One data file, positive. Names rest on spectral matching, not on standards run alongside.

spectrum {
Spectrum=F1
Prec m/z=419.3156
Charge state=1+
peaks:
149.0240, 100.0% C8H5O3+
71.0860, 56.3% C5H11+
85.1017, 33.8% C6H13+
57.0703, 28.3% C4H9+
167.0344, 6.1% C8H7O4+
127.1486, 2.5%
}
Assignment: Formula C26H42O4 ([M+H]+), rings plus double bonds: 6. No structure assigned. Observed at 12.3 min. Energy setting: 35.

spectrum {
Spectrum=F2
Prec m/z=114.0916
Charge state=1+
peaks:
114.0920, 100.0% precursor
79.0547, 14.7% C6H7+
69.0704, 12.2% C5H9+
96.0814, 7.7% C6H10N+
55.0547, 6.1% C4H7+
97.0653, 2.7% C6H9O+
67.0546, 2.5% C5H7+
55.0181, 2.0% C3H3O+
68.0499, 1.6% C4H6N+
95.0497, 1.6%
72.0812, 1.1% C4H10N+
70.0655, 1.0% C4H8N+
71.0495, 0.9% C4H7O+
86.0966, 0.9% C5H12N+
}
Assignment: Composition C6H12NO+; not identified further. Observed at 12.3 min. Energy setting: 35.

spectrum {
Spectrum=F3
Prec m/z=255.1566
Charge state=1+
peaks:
255.1578, 100.0% precursor
69.0701, 10.4% C5H9+
57.0701, 8.2% C4H9+
83.0857, 7.7% C6H11+
213.1100, 6.6% C9H18NaO4+
81.0702, 6.3% C6H9+
55.0545, 5.3% C4H7+
67.0545, 5.2% C5H7+
84.9600, 4.9%
97.1017, 4.8% C7H13+
71.0858, 4.7% C5H11+
93.0702, 4.2% C7H9+
208.9557, 3.6%
130.1594, 2.9%
}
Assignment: Composition C12H24NaO4+; not identified further. This ion alone may not settle the call. Observed at 12.1 min. Energy setting: 35.

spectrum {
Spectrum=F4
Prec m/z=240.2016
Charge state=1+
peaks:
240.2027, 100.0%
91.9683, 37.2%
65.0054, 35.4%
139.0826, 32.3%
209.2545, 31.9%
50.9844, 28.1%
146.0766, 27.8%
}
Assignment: Unknown. Observed at 12.3 min. Energy setting: 35.

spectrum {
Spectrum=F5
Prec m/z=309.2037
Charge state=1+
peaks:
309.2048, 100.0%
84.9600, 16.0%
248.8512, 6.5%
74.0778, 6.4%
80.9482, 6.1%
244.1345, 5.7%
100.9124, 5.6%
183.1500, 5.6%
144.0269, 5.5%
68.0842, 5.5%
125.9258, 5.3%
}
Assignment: Unknown. Observed at 12.2 min. Energy setting: 35.

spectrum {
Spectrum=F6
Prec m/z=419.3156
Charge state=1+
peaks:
149.0240, 100.0% C8H5O3+
71.0860, 57.7% C5H11+
85.1017, 31.5% C6H13+
57.0703, 24.7% C4H9+
167.0347, 2.7%
}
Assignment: Ion C26H43O4+; neutral C26H42O4, RDBE 6; structure open. Observed at 12.1 min. Energy setting: 35.

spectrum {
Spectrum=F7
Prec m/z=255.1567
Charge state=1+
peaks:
255.1579, 100.0% precursor
69.0702, 6.7% C5H9+
83.0859, 6.5% C6H11+
84.9602, 6.1%
57.0701, 5.4% C4H9+
55.0544, 5.3% C4H7+
67.0545, 5.2% C5H7+
81.0702, 4.6% C6H9+
213.1104, 4.5% C9H18NaO4+
208.9559, 4.5%
97.1017, 4.3% C7H13+
95.0859, 4.0% C7H11+
241.0761, 3.7%
135.1173, 3.6% C10H15+
}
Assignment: Composition C12H24NaO4+; not identified further. This ion alone may not settle the call. Observed at 12.2 min. Energy setting: 35.

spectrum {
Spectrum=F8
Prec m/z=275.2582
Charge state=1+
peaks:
59.0496, 100.0% C3H7O+
57.0703, 40.1% C4H9+
71.0860, 39.5% C5H11+
85.1017, 31.5% C6H13+
117.0918, 4.1% C6H13O2+
69.0704, 3.6%
57.0338, 2.2%
83.0858, 2.0%
}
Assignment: Likely formula C16H34O3 ([M+H]+, ion C16H35O3+). Observed at 12.1 min. Energy setting: 35.
Ranked candidates for C16H34O3 [M+H]+: 0.11 1-(1-decoxypropan-2-yloxy)propan-2-ol, CCCCCCCCCCOCC(C)OCC(C)O; 0.08 CC(C)CCCC(C)CCOCC(C)OCC(C)O (in silico); 0.81 not listed

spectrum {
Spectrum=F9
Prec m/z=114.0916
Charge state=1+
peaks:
114.0920, 100.0% precursor
79.0547, 14.2% C6H7+
69.0703, 11.5% C5H9+
96.0813, 7.6% C6H10N+
55.0547, 4.5% C4H7+
97.0651, 2.4% C6H9O+
67.0545, 2.1% C5H7+
68.0497, 2.1% C4H6N+
55.0181, 1.9% C3H3O+
86.0967, 1.4% C5H12N+
72.0811, 1.0% C4H10N+
95.0496, 0.9%
86.0603, 0.9% C4H8NO+
71.0494, 0.9% C4H7O+
}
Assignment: Composition C6H12NO+; not identified further. Observed at 12.1 min. Energy setting: 35.

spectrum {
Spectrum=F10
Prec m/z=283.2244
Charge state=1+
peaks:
283.2256, 100.0% precursor
69.0701, 7.0% C5H9+
83.0859, 6.3% C6H11+
57.0701, 5.6% C4H9+
81.0703, 4.4% C6H9+
236.9504, 3.8%
208.9549, 3.7%
97.1015, 3.5% C7H13+
71.0859, 3.4% C5H11+
67.0545, 3.3% C5H7+
85.1013, 3.1% C6H13+
80.9482, 2.8%
84.9600, 2.7%
176.8953, 2.4%
}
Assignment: Likely formula C15H32O3 ([M+Na]+, ion C15H32NaO3+). Likely class: Organooxygen compounds. This ion alone may not settle the call. Observed at 12.3 min. Energy setting: 35.

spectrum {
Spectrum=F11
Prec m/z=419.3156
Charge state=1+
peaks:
149.0240, 100.0% C8H5O3+
71.0860, 62.2% C5H11+
85.1016, 30.1% C6H13+
57.0703, 26.3% C4H9+
167.0346, 6.2% C8H7O4+
}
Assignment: Best formula C26H42O4 as [M+H]+; not identified further. Observed at 12.2 min. Energy setting: 35.

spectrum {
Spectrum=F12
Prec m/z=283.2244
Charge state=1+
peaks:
283.2258, 100.0% precursor
57.0701, 6.4% C4H9+
81.0702, 4.6% C6H9+
69.0702, 4.4% C5H9+
208.9556, 4.3%
84.9600, 3.9%
83.0860, 3.7% C6H11+
55.0545, 3.5% C4H7+
95.0860, 3.0% C7H11+
200.2010, 2.5%
121.1015, 2.4% C9H13+
160.8228, 2.4%
107.0860, 2.4% C8H11+
170.1400, 2.4%
}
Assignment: Likely formula C15H32O3 ([M+Na]+, ion C15H32NaO3+). This ion alone may not settle the call. Observed at 12.2 min. Energy setting: 35.

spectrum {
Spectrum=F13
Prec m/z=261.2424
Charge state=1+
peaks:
59.0496, 100.0% C3H7O+
57.0703, 33.0% C4H9+
103.0759, 29.8% C5H11O2+
71.0860, 25.7% C5H11+
85.1017, 16.8% C6H13+
84.9601, 4.1%
}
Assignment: Likely formula C15H32O3 ([M+H]+, ion C15H33O3+). Likely class: Organooxygen compounds. Observed at 12.1 min. Energy setting: 35.
Ranked candidates for C15H32O3 [M+H]+: 0.45 1-[2-(2-methoxyethoxy)ethoxy]decane, CCCCCCCCCCOCCOCCOC; 0.55 not listed

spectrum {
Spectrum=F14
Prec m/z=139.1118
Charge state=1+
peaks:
69.0339, 100.0% C4H5O+
139.1123, 77.2% precursor
111.0238, 21.6%
125.0395, 17.1%
97.0653, 11.0% C6H9O+
83.0496, 10.9% C5H7O+
79.0548, 8.5% C6H7+
93.0704, 7.8% C7H9+
97.0079, 7.3%
121.1017, 6.5% C9H13+
69.0703, 6.0%
78.9975, 6.0%
81.0702, 5.3% C6H9+
55.0544, 5.2% C4H7+
}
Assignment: Tentative: Isophorone (C9H14O, [M+H]+), CC1=CC(=O)CC(C)(C)C1, or a close isomer. Belongs to Organic oxygen compounds / Organooxygen compounds. Observed at 12.1 min. Energy setting: 35.

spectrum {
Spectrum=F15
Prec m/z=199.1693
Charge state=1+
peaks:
69.0703, 100.0% C5H9+
111.1174, 37.3% C8H15+
104.9487, 24.8%
106.9643, 18.3%
55.0546, 13.6% C4H7+
74.0970, 13.0%
58.9431, 12.7%
152.9699, 11.1%
76.9536, 9.3%
88.9532, 6.4%
83.0859, 5.2% C6H11+
138.9540, 4.3%
120.9434, 3.9%
84.9600, 3.0%
}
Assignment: Composition C12H23O2+; not identified further. Observed at 12.2 min. Energy setting: 35.

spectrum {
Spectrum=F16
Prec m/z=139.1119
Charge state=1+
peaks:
69.0340, 100.0% C4H5O+
139.1124, 79.0% precursor
111.0239, 23.8%
125.0396, 21.2%
83.0497, 11.5% C5H7O+
97.0653, 10.2% C6H9O+
97.0081, 8.6%
121.1018, 8.5% C9H13+
79.0547, 8.3% C6H7+
93.0705, 8.1% C7H9+
93.0132, 6.6%
78.9976, 6.5%
95.0859, 4.8% C7H11+
60.9867, 4.7%
}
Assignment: Tentative: Isophorone (C9H14O, [M+H]+), C1(C)=CC(=O)CC(C)(C)C1, or a close isomer. (Organooxygen compounds). Observed at 12.2 min. Energy setting: 35.

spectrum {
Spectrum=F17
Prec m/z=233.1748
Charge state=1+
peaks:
57.0339, 100.0% C3H5O+
59.0496, 33.3% C3H7O+
81.0702, 7.4% C6H9+
141.0665, 4.6%
72.0448, 4.1%
172.9524, 3.7%
115.0760, 3.1%
52.0317, 2.7%
134.8582, 2.7%
117.0693, 2.7%
140.1113, 2.6%
}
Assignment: Composition C12H25O4+; not identified further. Observed at 12.3 min. Energy setting: 35.
Ranked candidates: 0.05 C=CCOCC(C)OCC(C)OCC(C)O as [M+H]+; 0.05 Tetrapropylene glycol, CC(O)COC(C)COC(C)COC(C)CO as [M+H-H2O]+; 0.90 not listed

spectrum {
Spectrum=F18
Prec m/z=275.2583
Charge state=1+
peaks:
59.0496, 100.0% C3H7O+
71.0860, 39.8% C5H11+
57.0703, 39.6% C4H9+
85.1017, 33.5% C6H13+
117.0915, 4.3% C6H13O2+
69.0701, 2.3%
}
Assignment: Likely formula C16H34O3 ([M+H]+, ion C16H35O3+). Observed at 12.3 min. Energy setting: 35.
Ranked candidates for C16H34O3 [M+H]+: 0.11 1-(1-decoxypropan-2-yloxy)propan-2-ol, CCCCCCCCCCOCC(C)OCC(C)O; 0.08 CC(C)CCCC(C)CCOCC(C)OCC(C)O (in silico); 0.81 not listed

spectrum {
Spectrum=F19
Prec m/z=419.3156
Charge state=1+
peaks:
149.0240, 100.0% C8H5O3+
71.0860, 58.3% C5H11+
85.1017, 32.9% C6H13+
57.0703, 22.7% C4H9+
167.0347, 3.0%
}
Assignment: Formula only (level 4): C26H42O4, [M+H]+. Observed at 12.1 min. Energy setting: 35.

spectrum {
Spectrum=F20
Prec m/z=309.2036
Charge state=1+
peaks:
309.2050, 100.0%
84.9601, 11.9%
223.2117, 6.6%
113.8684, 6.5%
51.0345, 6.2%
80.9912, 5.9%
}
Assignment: Unknown. Observed at 12.2 min. Energy setting: 35.

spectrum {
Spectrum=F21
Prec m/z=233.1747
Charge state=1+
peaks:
57.0339, 100.0% C3H5O+
59.0496, 41.0% C3H7O+
141.0665, 7.5%
81.0703, 7.0% C6H9+
72.0447, 4.8%
154.9424, 4.8%
80.9483, 4.1%
219.0280, 4.1%
115.0761, 3.8%
55.0545, 3.1%
109.8853, 3.0%
205.0132, 3.0%
77.9557, 2.9%
130.9896, 2.9%
}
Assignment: Composition C12H25O4+; not identified further. Observed at 12.2 min. Energy setting: 35.
Ranked candidates: 0.05 C=CCOCC(C)OCC(C)OCC(C)O as [M+H]+; 0.05 Tetrapropylene glycol, CC(O)COC(C)COC(C)COC(C)CO as [M+H-H2O]+; 0.90 not listed

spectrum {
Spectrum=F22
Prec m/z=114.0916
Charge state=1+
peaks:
114.0920, 100.0% precursor
79.0547, 12.5% C6H7+
69.0703, 11.5% C5H9+
96.0813, 7.6% C6H10N+
55.0546, 4.7% C4H7+
97.0651, 2.5% C6H9O+
55.0181, 2.1% C3H3O+
67.0545, 1.9% C5H7+
86.0968, 1.8% C5H12N+
68.0498, 1.4% C4H6N+
72.0812, 1.3% C4H10N+
71.0859, 1.2% C5H11+
77.0389, 0.9%
95.0496, 0.9%
}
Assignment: Composition C6H12NO+; not identified further. Observed at 12.2 min. Energy setting: 35.

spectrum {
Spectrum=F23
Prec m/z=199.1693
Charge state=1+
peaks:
69.0703, 100.0% C5H9+
111.1174, 33.4% C8H15+
104.9486, 22.6%
106.9643, 17.3%
55.0546, 14.7% C4H7+
74.0969, 11.0%
152.9700, 9.9%
58.9430, 9.6%
76.9536, 7.9%
83.0860, 6.1% C6H11+
88.9531, 6.1%
84.9601, 5.4%
120.9434, 4.2%
174.9856, 3.7%
}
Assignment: Composition C12H23O2+; not identified further. Observed at 12.3 min. Energy setting: 35.

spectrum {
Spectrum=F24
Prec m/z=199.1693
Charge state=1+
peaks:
69.0703, 100.0% C5H9+
104.9487, 37.1%
111.1174, 34.9% C8H15+
106.9643, 28.0%
58.9430, 14.5%
76.9537, 13.7%
55.0547, 13.2% C4H7+
74.0969, 12.7%
152.9698, 11.2%
88.9531, 8.7%
83.0860, 8.2% C6H11+
120.9436, 7.0%
134.9595, 6.1%
84.9601, 5.9%
}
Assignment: Composition C12H23O2+; not identified further. Observed at 12.1 min. Energy setting: 35.

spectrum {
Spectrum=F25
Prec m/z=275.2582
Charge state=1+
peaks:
59.0496, 100.0% C3H7O+
71.0860, 44.7% C5H11+
57.0703, 39.9% C4H9+
85.1017, 32.5% C6H13+
117.0917, 4.8% C6H13O2+
69.0702, 2.7%
}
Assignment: Likely formula C16H34O3 ([M+H]+, ion C16H35O3+). Observed at 12.2 min. Energy setting: 35.
Ranked candidates for C16H34O3 [M+H]+: 0.11 1-(1-decoxypropan-2-yloxy)propan-2-ol, CCCCCCCCCCOCC(C)OCC(C)O; 0.08 CC(C)CCCC(C)CCOCC(C)OCC(C)O (in silico); 0.81 not listed

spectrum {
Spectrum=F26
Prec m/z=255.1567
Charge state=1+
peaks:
255.1578, 100.0% precursor
55.0545, 7.7% C4H7+
57.0701, 7.5% C4H9+
95.0860, 6.9% C7H11+
69.0702, 6.9% C5H9+
97.1015, 6.7% C7H13+
81.0702, 6.6% C6H9+
84.9599, 6.2%
208.9562, 5.9%
130.1596, 5.3%
83.0860, 4.7% C6H11+
93.0703, 4.6% C7H9+
135.1171, 4.2% C10H15+
85.1018, 3.4% C6H13+
}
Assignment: Composition C12H24NaO4+; not identified further. This ion alone may not settle the call. Observed at 12.3 min. Energy setting: 35.

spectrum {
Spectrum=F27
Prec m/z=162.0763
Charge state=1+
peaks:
73.0290, 100.0% C3H5O2+
116.0713, 24.2% C5H10NO2+
70.0656, 10.8% C4H8N+
162.0770, 4.2% precursor
}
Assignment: Composition C6H12NO4+; not identified further. Observed at 12.3 min. Energy setting: 35.

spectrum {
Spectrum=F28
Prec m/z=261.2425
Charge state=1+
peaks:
59.0496, 100.0% C3H7O+
57.0703, 35.7% C4H9+
103.0759, 31.8% C5H11O2+
71.0860, 25.3% C5H11+
85.1017, 20.0% C6H13+
121.0862, 2.1%
}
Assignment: Likely formula C15H32O3 ([M+H]+, ion C15H33O3+). Likely class: Organooxygen compounds. Observed at 12.3 min. Energy setting: 35.
Ranked candidates for C15H32O3 [M+H]+: 0.45 1-[2-(2-methoxyethoxy)ethoxy]decane, CCCCCCCCCCOCCOCCOC; 0.55 not listed

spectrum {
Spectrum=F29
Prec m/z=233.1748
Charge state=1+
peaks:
57.0339, 100.0% C3H5O+
59.0495, 36.7% C3H7O+
141.0664, 6.7%
72.0448, 6.6%
219.0280, 6.3%
80.9483, 6.3%
81.0703, 5.4% C6H9+
115.0759, 4.5% C6H11O2+
154.9426, 3.8%
189.0179, 3.7%
73.0288, 3.6%
172.9531, 3.4%
109.8944, 2.7%
62.0054, 2.4%
}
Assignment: Composition C12H25O4+; not identified further. Observed at 12.1 min. Energy setting: 35.
Ranked candidates: 0.05 C=CCOCC(C)OCC(C)OCC(C)O as [M+H]+; 0.05 Tetrapropylene glycol, CC(O)COC(C)COC(C)COC(C)CO as [M+H-H2O]+; 0.90 not listed

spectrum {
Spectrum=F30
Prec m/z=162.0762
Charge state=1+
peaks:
73.0289, 100.0% C3H5O2+
116.0712, 23.8% C5H10NO2+
70.0656, 12.1% C4H8N+
162.0767, 3.3% precursor
}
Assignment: Composition C6H12NO4+; not identified further. Observed at 12.2 min. Energy setting: 35.

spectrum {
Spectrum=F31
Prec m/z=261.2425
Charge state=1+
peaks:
59.0496, 100.0% C3H7O+
57.0703, 38.4% C4H9+
103.0760, 36.0% C5H11O2+
71.0860, 23.8% C5H11+
85.1017, 20.1% C6H13+
121.0866, 2.1%
}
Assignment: Likely formula C15H32O3 ([M+H]+, ion C15H33O3+). Likely class: Organooxygen compounds. Observed at 12.2 min. Energy setting: 35.
Ranked candidates for C15H32O3 [M+H]+: 0.45 1-[2-(2-methoxyethoxy)ethoxy]decane, CCCCCCCCCCOCCOCCOC; 0.55 not listed

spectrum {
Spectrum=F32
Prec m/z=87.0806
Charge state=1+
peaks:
55.0545, 100.0% C4H7+
69.0701, 81.4% C5H9+
87.0808, 62.3% precursor
80.0441, 22.5%
83.0260, 20.1%
}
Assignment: Likely formula C5H10O ([M+H]+, ion C5H11O+). Likely class: Organooxygen compounds. Observed at 12.1 min. Energy setting: 35.
Ranked candidates for C5H10O [M+H]+: 0.16 2-Pentanone, CCCC(C)=O; 0.16 Pentanal, CCCCC=O; 0.11 2-methylbutanal, CCC(C)C=O; 0.06 Isovaleraldehyde, CC(C)CC=O; 0.03 Methyl isopropyl ketone, CC(=O)C(C)C; 0.48 not listed

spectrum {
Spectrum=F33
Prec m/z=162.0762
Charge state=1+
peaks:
73.0289, 100.0% C3H5O2+
116.0712, 21.3% C5H10NO2+
70.0656, 11.7% C4H8N+
162.0766, 3.3% precursor
}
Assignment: Composition C6H12NO4+; not identified further. Observed at 12.1 min. Energy setting: 35.

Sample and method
Species: Vibrio cholerae
Mass spectrometer: Thermo Fusion Orbitrap
Run details: genotype: wild type; material: bacterial cells; method: rp pos; strain: N16961 background; sample source: Bacterial origin
Study: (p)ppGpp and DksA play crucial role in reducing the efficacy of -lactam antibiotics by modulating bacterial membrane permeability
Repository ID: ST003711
